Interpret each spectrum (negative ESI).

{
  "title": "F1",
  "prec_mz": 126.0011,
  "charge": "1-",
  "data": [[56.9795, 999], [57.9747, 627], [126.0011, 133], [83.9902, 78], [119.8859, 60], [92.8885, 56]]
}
Ion C5H4NOS-, likely [M-H]- of C5H5NOS; structure open. Estimated probability 0.99. RT 0.7 min. Collision energy 57.
Peak formulas, by exact mass: 56.9795 = C2HS- loss of C3H3NO | 57.9747 = CNS- loss of C4H4O | 83.9902 = C3H2NS- loss of C2H2O | 126.0011 = C5H4NOS- precursor
Structure candidates for C5H5NOS [M-H]-, most likely first: 2-sulfanyl-1H-pyridin-4-one, O=c1cc[nH]c(S)c1 0.11 | 2-Acetylthiazole, CC(=O)c1nccs1 0.04 | something else 0.85

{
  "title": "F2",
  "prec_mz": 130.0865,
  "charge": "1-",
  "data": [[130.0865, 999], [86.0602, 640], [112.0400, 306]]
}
Ion C6H12NO2-, likely [M-H]- of C6H13NO2; structure open. Estimated probability 0.94. RT 0.8 min. Collision energy 57.
Peak formulas, by exact mass: 86.0602 = C4H8NO- loss of C2H4O | 130.0865 = C6H12NO2- precursor
Structure candidates for C6H13NO2 [M-H]-, most likely first: Leucine, CC(C)CC(N)C(=O)O 0.06 | Isoleucine, CCC(C)C(N)C(=O)O 0.04 | something else 0.90

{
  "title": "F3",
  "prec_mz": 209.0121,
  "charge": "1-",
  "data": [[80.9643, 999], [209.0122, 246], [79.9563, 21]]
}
Ion C6H9O6S-, likely [M-H]- of C6H10O6S; structure open. Estimated probability 1.00. RT 0.8 min. Collision energy 57.
Peak formulas, by exact mass: 80.9643 = HO3S- | 209.0122 = C6H9O6S- precursor

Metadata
MS platform: Thermo Q Exactive HF hybrid Orbitrap
Material: bacterial growth medium
Dose: 20 µM
Run type: medium control
Medium: Brain Heart Infusion
This injection: sample source: bacterial growth media; chromatography: HILIC; ACQUITY UPLC BEH Amide (150 x 2.1mm,1.7um)
Dataset: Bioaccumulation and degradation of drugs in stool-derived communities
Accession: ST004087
